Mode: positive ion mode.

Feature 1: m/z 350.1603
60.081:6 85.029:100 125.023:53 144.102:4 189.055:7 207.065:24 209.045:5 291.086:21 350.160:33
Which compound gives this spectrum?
Ion formula C18H24NO6+; adduct and structure open. Estimated probability 0.99. RT 3.0 min.
Annotated peaks: 60.081 C3H10N+ | 85.029 C4H5O2+ | 125.023 C6H5O3+ | 144.102 C7H14NO2+ | 189.055 C11H9O3+ (loss of C7H15NO3) | 207.065 C11H11O4+ (loss of C7H13NO2) | 209.045 C10H9O5+ (loss of C8H15NO) | 291.086 C15H15O6+ (loss of C3H9N) | 350.160 C18H24NO6+ (precursor)

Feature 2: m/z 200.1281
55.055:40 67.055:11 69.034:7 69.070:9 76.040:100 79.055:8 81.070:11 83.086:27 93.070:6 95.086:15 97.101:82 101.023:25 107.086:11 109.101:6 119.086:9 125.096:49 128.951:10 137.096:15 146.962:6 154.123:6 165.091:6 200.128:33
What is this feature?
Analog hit: 3-hydroxylauroyl glycine | CCCCCCCCCC(O)CC(=O)NCC(=O)O | [M+H-H2O]+ | delta -56.0626 | -C4H8. (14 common, 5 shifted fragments) That gives C10H18NO3+. The link is tentative. RT 3.1 min.
Annotated peaks: 55.055 C4H7+ (loss of C6H11NO3) | 67.055 C5H7+ (loss of C5H11NO3) | 69.034 C4H5O+ (loss of C6H13NO2) | 69.070 C5H9+ (loss of C5H9NO3) | 76.040 C2H6NO2+ (loss of C8H12O) | 79.055 C6H7+ (loss of C4H11NO3) | 81.070 C6H9+ (loss of C4H9NO3) | 83.086 C6H11+ (loss of C4H7NO3) | 93.070 C7H9+ (loss of C3H9NO3) | 95.086 C7H11+ (loss of C3H7NO3) | 97.101 C7H13+ (loss of C3H5NO3) | 107.086 C8H11+ (loss of C2H7NO3) | 109.101 C8H13+ (loss of C2H5NO3) | 125.096 C8H13O+ (loss of C2H5NO2) | 154.123 C9H16NO+ (loss of CH2O2) | 200.128 C10H18NO3+ (precursor)

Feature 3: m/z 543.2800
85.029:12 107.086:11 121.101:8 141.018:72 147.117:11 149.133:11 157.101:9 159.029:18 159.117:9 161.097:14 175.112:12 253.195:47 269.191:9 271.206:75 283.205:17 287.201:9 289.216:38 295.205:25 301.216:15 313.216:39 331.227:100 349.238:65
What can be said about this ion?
Likely formula C27H42O11 ([M+H]+, ion C27H43O11+). Class: Steroids and steroid derivatives. Estimated probability 0.92. RT 3.1 min.
Annotated peaks: 85.029 C4H5O2+ | 107.086 C8H11+ | 121.101 C9H13+ | 141.018 C6H5O4+ | 147.117 C11H15+ | 149.133 C11H17+ | 157.101 C12H13+ | 159.029 C6H7O5+ | 159.117 C12H15+ | 161.097 C11H13O+ | 175.112 C12H15O+ | 253.195 C19H25+ | 269.191 C19H25O+ | 271.206 C19H27O+ | 283.205 C20H27O+ | 287.201 C19H27O2+ | 289.216 C19H29O2+ | 295.205 C21H27O+ | 301.216 C20H29O2+ | 313.216 C21H29O2+ | 331.227 C21H31O3+ | 349.238 C21H33O4+ (loss of C6H10O7)
Candidates for C27H42O11 [M+H]+, with the chance of each: CC12CCC(OC3OC(C(=O)O)C(O)C(O)C3O)CC1CCC1C2C(=O)CC2(C)C1CCC2(O)C(O)CO, p=16% | Cortolone-3-glucuronide, CC12CC(OC3OC(C(=O)O)C(O)C(O)C3O)CCC1CCC1C2C(=O)CC2(C)C1CCC2(O)C(O)CO, p=7% | CC12CCC(O)CC1CCC1C2C(O)CC2(C)C1CCC2(O)C(=O)COC1OC(C(=O)O)C(O)C(O)C1O, p=4% | none of these, p=73%

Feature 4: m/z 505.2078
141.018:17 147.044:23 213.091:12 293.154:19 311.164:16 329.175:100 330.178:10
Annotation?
Likely formula C26H32O10 ([M+H]+, ion C26H33O10+). Estimated probability 0.93. RT 3.1 min.
Annotated peaks: 141.018 C6H5O4+ | 147.044 C9H7O2+ | 213.091 C14H13O2+ | 293.154 C20H21O2+ | 311.164 C20H23O3+ (loss of C6H10O7) | 329.175 C20H25O4+ (loss of C6H8O6)

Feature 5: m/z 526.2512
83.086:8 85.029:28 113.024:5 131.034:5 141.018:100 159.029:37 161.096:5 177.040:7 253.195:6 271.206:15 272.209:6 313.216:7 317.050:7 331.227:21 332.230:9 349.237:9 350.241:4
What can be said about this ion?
Likely formula C22H36O13 ([M+NH4]+, ion C22H40NO13+). Estimated probability 0.92. RT 3.1 min.
Annotated peaks: 83.086 C6H11+ | 85.029 C4H5O2+ | 113.024 C5H5O3+ | 131.034 C5H7O4+ | 141.018 C6H5O4+ | 159.029 C6H7O5+ | 161.096 C11H13O+ | 177.040 C6H9O6+ | 253.195 C19H25+ | 271.206 C19H27O+ | 313.216 C21H29O2+ | 331.227 C21H31O3+ (loss of CH9NO10) | 349.237 C21H33O4+ (loss of CH7NO9)

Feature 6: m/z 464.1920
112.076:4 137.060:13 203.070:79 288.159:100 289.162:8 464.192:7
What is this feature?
Likely formula C23H29NO9 ([M+H]+, ion C23H30NO9+). Class: Organooxygen compounds. Estimated probability 0.99. RT 3.2 min.
Annotated peaks: 112.076 C6H10NO+ | 137.060 C8H9O2+ | 203.070 C12H11O3+ | 288.159 C17H22NO3+ (loss of C6H8O6) | 464.192 C23H30NO9+ (precursor)
Candidates for C23H29NO9 [M+H]+, with the chance of each: COc1cc(C=CC=CC(=O)N2CCCCC2)ccc1OC1OC(C(=O)O)C(O)C(O)C1O (in silico), p=21% | COc1ccc(C=CC=CC(=O)N2CCCCC2)cc1OC1OC(C(=O)O)C(O)C(O)C1O (in silico), p=3% | none of these, p=76%

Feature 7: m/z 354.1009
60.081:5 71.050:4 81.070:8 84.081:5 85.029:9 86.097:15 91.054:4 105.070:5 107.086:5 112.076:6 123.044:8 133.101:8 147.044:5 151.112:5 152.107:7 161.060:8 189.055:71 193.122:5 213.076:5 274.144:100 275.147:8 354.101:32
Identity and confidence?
Likely formula C16H19NO6S ([M+H]+, ion C16H20NO6S+). Estimated probability 0.98. RT 3.3 min.
Annotated peaks: 60.081 C3H10N+ | 71.050 C4H7O+ | 81.070 C6H9+ | 84.081 C5H10N+ | 85.029 C4H5O2+ | 86.097 C5H12N+ | 91.054 C7H7+ | 105.070 C8H9+ | 107.086 C8H11+ | 112.076 C6H10NO+ | 123.044 C7H7O2+ | 133.101 C10H13+ | 147.044 C9H7O2+ | 151.112 C10H15O+ | 152.107 C9H14NO+ | 161.060 C10H9O2+ (loss of C6H11NO4S) | 189.055 C11H9O3+ (loss of C5H11NO3S) | 193.122 C12H17O2+ (loss of C4H3NO4S) | 213.076 C10H13O5+ (loss of C6H7NOS) | 274.144 C16H20NO3+ (loss of SO3) | 354.101 C16H20NO6S+ (precursor)
Candidates for C16H19NO6S [M+H]+, with the chance of each: O=C(C=CC=Cc1ccc(OS(=O)(=O)O)c(O)c1)N1CCCCC1 (in silico), p=6% | O=C(C=CC=Cc1ccc(O)c(OS(=O)(=O)O)c1)N1CCCCC1 (in silico), p=5% | none of these, p=89%

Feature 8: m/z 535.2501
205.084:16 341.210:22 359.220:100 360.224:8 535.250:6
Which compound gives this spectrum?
Likely formula C26H40O10 ([M+Na]+, ion C26H40NaO10+). Estimated probability 0.99. RT 3.4 min.
Annotated peaks: 205.084 C10H14NaO3+ | 341.210 C20H30NaO3+ (loss of C6H10O7) | 359.220 C20H32NaO4+ (loss of C6H8O6) | 535.250 C26H40NaO10+ (precursor)

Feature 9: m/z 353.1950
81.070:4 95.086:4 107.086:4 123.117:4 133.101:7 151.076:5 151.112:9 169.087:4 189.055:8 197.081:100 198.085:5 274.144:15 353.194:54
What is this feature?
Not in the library, but it fragments like 5'-Carboxy-alpha-chromanol (Cc1c(C)c2c(c(C)c1O)CCC(C)(CCCC(C)C(=O)O)O2) offset by +31.9898 = +O2. (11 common, 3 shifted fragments) Formula C19H28O6, [M+H]+. Reads as two more oxygens. The formula is firmer than the structure. RT 3.4 min.
Annotated peaks: 81.070 C6H9+ | 95.086 C7H11+ | 107.086 C8H11+ | 123.117 C9H15+ | 133.101 C10H13+ | 151.076 C9H11O2+ | 151.112 C10H15O+ | 169.087 C9H13O3+ (loss of C10H16O3) | 197.081 C10H13O4+ (loss of C9H16O2) | 353.194 C19H29O6+ (precursor)

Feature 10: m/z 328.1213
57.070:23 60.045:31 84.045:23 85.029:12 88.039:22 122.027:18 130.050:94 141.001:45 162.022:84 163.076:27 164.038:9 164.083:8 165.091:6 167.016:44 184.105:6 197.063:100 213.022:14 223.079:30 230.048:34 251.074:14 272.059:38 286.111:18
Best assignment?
Likely formula C15H21NO5S ([M+H]+, ion C15H22NO5S+). Class: Carboxylic acids and derivatives. Estimated probability 0.99. RT 3.5 min.
Annotated peaks: 57.070 C4H9+ | 60.045 C2H6NO+ | 84.045 C4H6NO+ | 85.029 C4H5O2+ | 88.039 C3H6NO2+ | 122.027 C3H8NO2S+ | 130.050 C5H8NO3+ (loss of C10H14O2S) | 141.001 C6H5O2S+ (loss of C9H17NO3) | 162.022 C5H8NO3S+ (loss of C10H14O2) | 163.076 C10H11O2+ (loss of C5H11NO3S) | 164.038 C5H10NO3S+ (loss of C10H12O2) | 165.091 C10H13O2+ (loss of C5H9NO3S) | 167.016 C8H7O2S+ (loss of C7H15NO3) | 197.063 C10H13O2S+ (loss of C5H9NO3) | 213.022 C9H9O4S+ (loss of C6H13NO) | 223.079 C12H15O2S+ (loss of C3H7NO3) | 230.048 C9H12NO4S+ (loss of C6H10O) | 251.074 C13H15O3S+ (loss of C2H7NO2) | 272.059 C11H14NO5S+ (loss of C4H8) | 286.111 C13H20NO4S+ (loss of C2H2O)
Candidates for C15H21NO5S [M+H]+, with the chance of each: CC(=O)NC(CSc1cc(O)c(C(C)(C)C)cc1O)C(=O)O (in silico), p=9% | CC(=O)NC(CSc1c(O)ccc(O)c1C(C)(C)C)C(=O)O (in silico), p=3% | none of these, p=88%

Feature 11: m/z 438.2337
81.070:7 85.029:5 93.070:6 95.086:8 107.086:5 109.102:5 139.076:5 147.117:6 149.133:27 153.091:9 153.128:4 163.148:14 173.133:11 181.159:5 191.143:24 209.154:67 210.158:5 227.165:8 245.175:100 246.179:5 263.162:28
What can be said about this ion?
Likely formula C19H32O10 ([M+NH4]+, ion C19H36NO10+). Estimated probability 0.98. RT 3.7 min.
Annotated peaks: 81.070 C6H9+ | 85.029 C4H5O2+ | 93.070 C7H9+ | 95.086 C7H11+ | 107.086 C8H11+ | 109.102 C8H13+ | 139.076 C8H11O2+ | 147.117 C11H15+ | 149.133 C11H17+ | 153.091 C9H13O2+ | 153.128 C10H17O+ | 163.148 C12H19+ | 173.133 C13H17+ | 181.159 C12H21O+ | 191.143 C13H19O+ | 209.154 C13H21O2+ | 227.165 C13H23O3+ | 245.175 C13H25O4+ (loss of C6H11NO6)

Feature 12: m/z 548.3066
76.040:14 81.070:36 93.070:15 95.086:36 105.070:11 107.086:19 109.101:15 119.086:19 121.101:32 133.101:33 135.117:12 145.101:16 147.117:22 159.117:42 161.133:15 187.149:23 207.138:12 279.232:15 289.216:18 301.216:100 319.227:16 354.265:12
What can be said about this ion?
Likely formula C26H42O11 ([M+NH4]+, ion C26H46NO11+). Estimated probability 0.97. RT 3.7 min.
Annotated peaks: 81.070 C6H9+ | 93.070 C7H9+ | 95.086 C7H11+ | 105.070 C8H9+ | 107.086 C8H11+ | 109.101 C8H13+ | 119.086 C9H11+ | 121.101 C9H13+ | 133.101 C10H13+ | 135.117 C10H15+ | 145.101 C11H13+ | 147.117 C11H15+ | 159.117 C12H15+ | 161.133 C12H17+ | 187.149 C14H19+ | 207.138 C13H19O2+ | 279.232 C18H31O2+ | 289.216 C19H29O2+ | 301.216 C20H29O2+ | 319.227 C20H31O3+ | 354.265 C20H36NO4+ (loss of C6H10O7)

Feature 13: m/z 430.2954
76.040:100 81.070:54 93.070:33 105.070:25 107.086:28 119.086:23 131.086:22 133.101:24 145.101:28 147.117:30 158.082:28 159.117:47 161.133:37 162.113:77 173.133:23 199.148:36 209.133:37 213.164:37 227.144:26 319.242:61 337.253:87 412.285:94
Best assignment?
[M+H-2H2O]+ of glycocholic acid (C26H43NO6); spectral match. CC(CCC(=O)NCC(=O)O)C1CCC2C3C(O)CC4CC(O)CCC4(C)C3CC(O)C12C. Class: Lipids and lipid-like molecules / Steroids and steroid derivatives. RT 3.7 min.
Annotated peaks: 76.040 C2H6NO2+ | 81.070 C6H9+ | 93.070 C7H9+ | 105.070 C8H9+ | 107.086 C8H11+ | 119.086 C9H11+ | 131.086 C10H11+ | 133.101 C10H13+ | 145.101 C11H13+ | 147.117 C11H15+ | 158.082 C7H12NO3+ (piece *C(C)CCC(=O)NCC(=O)O) | 159.117 C12H15+ | 161.133 C12H17+ | 173.133 C13H17+ | 199.148 C15H19+ | 209.133 C16H17+ | 213.164 C16H21+ | 227.144 C16H19O+ | 319.242 C24H31+ (loss of C2H9NO4) | 337.253 C24H33O+ (loss of C2H7NO3) | 412.285 C26H38NO3+ (loss of H2O)

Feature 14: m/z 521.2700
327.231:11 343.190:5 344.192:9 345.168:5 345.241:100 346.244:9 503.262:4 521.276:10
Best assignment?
Likely formula C26H42O9 ([M+Na]+, ion C26H42NaO9+). Estimated probability 0.94. RT 3.8 min.
Annotated peaks: 327.231 C20H32NaO2+ (loss of C6H10O7) | 343.190 C19H28NaO4+ (loss of C7H14O5) | 345.168 C18H26NaO5+ (loss of C8H16O4) | 345.241 C20H34NaO3+ (loss of C6H8O6) | 503.262 C26H40NaO8+ (loss of H2O) | 521.276 C26H42NaO9+ (precursor)

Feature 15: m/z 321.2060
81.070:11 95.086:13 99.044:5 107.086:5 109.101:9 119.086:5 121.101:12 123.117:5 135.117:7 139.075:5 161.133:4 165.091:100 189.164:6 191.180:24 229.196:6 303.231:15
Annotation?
C19H28O4, [M+H]+: 5'-Carboxy-alpha-chromanol or an isomer (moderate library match). Cc1c(C)c2c(c(C)c1O)CCC(C)(CCCC(C)C(=O)O)O2. (Organoheterocyclic compounds > Benzopyrans). RT 3.8 min.
Annotated peaks: 81.070 C6H9+ | 95.086 C7H11+ | 107.086 C8H11+ | 109.101 C8H13+ | 119.086 C9H11+ | 121.101 C9H13+ | 123.117 C9H15+ (loss of C10H14O4) | 135.117 C10H15+ (loss of C9H14O4) | 165.091 C10H13O2+ (loss of C9H16O2)

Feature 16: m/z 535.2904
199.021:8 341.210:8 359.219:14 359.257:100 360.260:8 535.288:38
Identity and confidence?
Likely formula C27H44O9 ([M+Na]+, ion C27H44NaO9+). Estimated probability 0.96. RT 3.8 min.
Annotated peaks: 199.021 C6H8NaO6+ | 341.210 C20H30NaO3+ (loss of C7H14O6) | 359.219 C20H32NaO4+ (loss of C7H12O5) | 359.257 C21H36NaO3+ (loss of C6H8O6) | 535.288 C27H44NaO9+ (precursor)

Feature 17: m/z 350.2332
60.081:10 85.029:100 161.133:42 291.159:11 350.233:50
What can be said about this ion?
Ion formula C20H32NO4+; adduct and structure open. Class: Fatty Acyls. Estimated probability 1.00. RT 3.9 min.
Annotated peaks: 60.081 C3H10N+ | 85.029 C4H5O2+ | 161.133 C12H17+ (loss of C8H15NO4) | 291.159 C17H23O4+ (loss of C3H9N) | 350.233 C20H32NO4+ (precursor)

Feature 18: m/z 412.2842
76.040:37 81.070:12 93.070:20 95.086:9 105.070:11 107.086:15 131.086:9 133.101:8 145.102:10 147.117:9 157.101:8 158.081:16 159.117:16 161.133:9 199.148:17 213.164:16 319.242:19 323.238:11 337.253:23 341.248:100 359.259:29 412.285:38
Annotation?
Ion formula C26H38NO3+; adduct and structure open. Estimated probability 0.97. RT 3.9 min.
Annotated peaks: 76.040 C2H6NO2+ | 81.070 C6H9+ | 93.070 C7H9+ | 95.086 C7H11+ | 105.070 C8H9+ | 107.086 C8H11+ | 131.086 C10H11+ | 133.101 C10H13+ | 145.102 C11H13+ | 147.117 C11H15+ | 157.101 C12H13+ | 158.081 C7H12NO3+ | 159.117 C12H15+ | 161.133 C12H17+ | 199.148 C15H19+ | 213.164 C16H21+ (loss of C10H17NO3) | 319.242 C24H31+ (loss of C2H7NO3) | 323.238 C23H31O+ (loss of C3H7NO2) | 337.253 C24H33O+ (loss of C2H5NO2) | 341.248 C23H33O2+ (loss of C3H5NO) | 359.259 C23H35O3+ (loss of C3H3N) | 412.285 C26H38NO3+ (precursor)

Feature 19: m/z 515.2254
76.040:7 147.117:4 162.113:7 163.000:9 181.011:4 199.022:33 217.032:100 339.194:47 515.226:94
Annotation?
Likely formula C26H36O9 ([M+Na]+, ion C26H36NaO9+). Estimated probability 0.92. RT 4.1 min.
Annotated peaks: 147.117 C11H15+ | 163.000 C6H4NaO4+ | 181.011 C6H6NaO5+ | 199.022 C6H8NaO6+ | 217.032 C6H10NaO7+ | 339.194 C20H28NaO3+ (loss of C6H8O6) | 515.226 C26H36NaO9+ (precursor)

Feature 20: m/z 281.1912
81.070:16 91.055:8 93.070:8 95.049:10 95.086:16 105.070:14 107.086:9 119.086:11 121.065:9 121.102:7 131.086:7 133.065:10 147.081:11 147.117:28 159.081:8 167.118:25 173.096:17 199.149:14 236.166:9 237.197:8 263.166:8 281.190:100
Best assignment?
Ion formula C20H25O+; adduct and structure open. Estimated probability 1.00. RT 4.1 min.
Annotated peaks: 81.070 C6H9+ | 91.055 C7H7+ (loss of C13H18O) | 93.070 C7H9+ (loss of C13H16O) | 95.049 C6H7O+ (loss of C14H18) | 95.086 C7H11+ (loss of C13H14O) | 105.070 C8H9+ (loss of C12H16O) | 107.086 C8H11+ (loss of C12H14O) | 119.086 C9H11+ (loss of C11H14O) | 121.065 C8H9O+ (loss of C12H16) | 121.102 C9H13+ (loss of C11H12O) | 131.086 C10H11+ (loss of C10H14O) | 133.065 C9H9O+ (loss of C11H16) | 147.081 C10H11O+ (loss of C10H14) | 147.117 C11H15+ (loss of C9H10O) | 159.081 C11H11O+ (loss of C9H14) | 173.096 C12H13O+ (loss of C8H12) | 199.149 C15H19+ (loss of C5H6O) | 281.190 C20H25O+ (precursor)
Candidates, with the chance of each: CC12CCc3occc3C1CCC13CC(C=O)C(CCC12)C3 as [M+H-H2O]+, p=24% | Cafestol, CC12CCc3occc3C1CCC13CC(CCC12)C(O)(CO)C3 as [M+H-2H2O]+, p=9% | CC12CCc3occc3C1CCC13CC(CO)C(O)(CCC12)C3 as [M+H-2H2O]+, p=4% | none of these, p=63%

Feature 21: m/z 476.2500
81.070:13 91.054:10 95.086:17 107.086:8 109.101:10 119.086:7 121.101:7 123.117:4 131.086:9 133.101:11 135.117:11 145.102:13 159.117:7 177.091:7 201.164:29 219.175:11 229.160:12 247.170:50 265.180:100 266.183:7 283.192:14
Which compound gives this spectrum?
Likely formula C22H34O10 ([M+NH4]+, ion C22H38NO10+). Estimated probability 0.98. RT 4.2 min.
Annotated peaks: 81.070 C6H9+ | 91.054 C7H7+ | 95.086 C7H11+ | 107.086 C8H11+ | 109.101 C8H13+ | 119.086 C9H11+ | 121.101 C9H13+ | 123.117 C9H15+ | 131.086 C10H11+ | 133.101 C10H13+ | 135.117 C10H15+ | 145.102 C11H13+ | 159.117 C12H15+ | 177.091 C11H13O2+ | 201.164 C15H21+ | 219.175 C15H23O+ | 229.160 C16H21O+ | 247.170 C16H23O2+ | 265.180 C16H25O3+ | 283.192 C16H27O4+ (loss of C6H11NO6)

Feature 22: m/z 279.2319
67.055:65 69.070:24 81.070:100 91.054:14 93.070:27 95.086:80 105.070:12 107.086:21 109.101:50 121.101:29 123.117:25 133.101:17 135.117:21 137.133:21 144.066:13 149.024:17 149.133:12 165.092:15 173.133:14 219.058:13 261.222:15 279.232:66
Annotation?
[M+H]+ of FA 18:3, C18H30O2; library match, given at the level the spectrum supports. Compound class: fatty acid. RT 4.2 min.
Annotated peaks: 67.055 C5H7+ | 69.070 C5H9+ | 81.070 C6H9+ (loss of C12H22O2) | 91.054 C7H7+ (loss of C11H24O2) | 93.070 C7H9+ (loss of C11H22O2) | 95.086 C7H11+ (loss of C11H20O2) | 105.070 C8H9+ (loss of C10H22O2) | 107.086 C8H11+ (loss of C10H20O2) | 109.101 C8H13+ (loss of C10H18O2) | 121.101 C9H13+ (loss of C9H18O2) | 123.117 C9H15+ (loss of C9H16O2) | 133.101 C10H13+ (loss of C8H18O2) | 135.117 C10H15+ (loss of C8H16O2) | 137.133 C10H17+ (loss of C8H14O2) | 149.133 C11H17+ (loss of C7H14O2) | 261.222 C18H29O+ (loss of H2O) | 279.232 C18H31O2+ (precursor)

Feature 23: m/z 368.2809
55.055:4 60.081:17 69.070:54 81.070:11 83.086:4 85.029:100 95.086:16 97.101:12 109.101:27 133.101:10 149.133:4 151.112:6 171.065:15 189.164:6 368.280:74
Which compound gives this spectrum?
Ion formula C21H38NO4+; adduct and structure open. Class: Fatty Acyls. Estimated probability 1.00. RT 4.5 min.
Annotated peaks: 55.055 C4H7+ | 60.081 C3H10N+ | 69.070 C5H9+ | 81.070 C6H9+ | 83.086 C6H11+ | 85.029 C4H5O2+ | 95.086 C7H11+ | 97.101 C7H13+ | 109.101 C8H13+ | 133.101 C10H13+ | 149.133 C11H17+ | 151.112 C10H15O+ | 171.065 C8H11O4+ (loss of C13H27N) | 189.164 C14H21+ (loss of C7H17NO4) | 368.280 C21H38NO4+ (precursor)

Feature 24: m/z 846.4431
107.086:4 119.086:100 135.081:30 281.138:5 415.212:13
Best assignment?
No confident match or formula. RT 4.8 min.

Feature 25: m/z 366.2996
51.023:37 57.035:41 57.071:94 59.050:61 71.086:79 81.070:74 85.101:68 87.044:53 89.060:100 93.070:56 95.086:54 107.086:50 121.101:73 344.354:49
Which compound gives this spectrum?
Ion formula C22H40NO3+; adduct and structure open. Estimated probability 0.90. RT 5.2 min.
Annotated peaks: 51.023 C4H3+ | 57.035 C3H5O+ | 57.071 C4H9+ | 59.050 C3H7O+ | 71.086 C5H11+ | 81.070 C6H9+ | 85.101 C6H13+ | 87.044 C4H7O2+ | 93.070 C7H9+ | 95.086 C7H11+ | 107.086 C8H11+ | 121.101 C9H13+

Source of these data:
Source: Homo sapiens
Acquired on: Q Exactive
Material: urine
Clinical group: healthy
Extract: methanol
Method: C18 positive ESI, Q Exactive
Dataset: Amerindians UrbanizationGradient
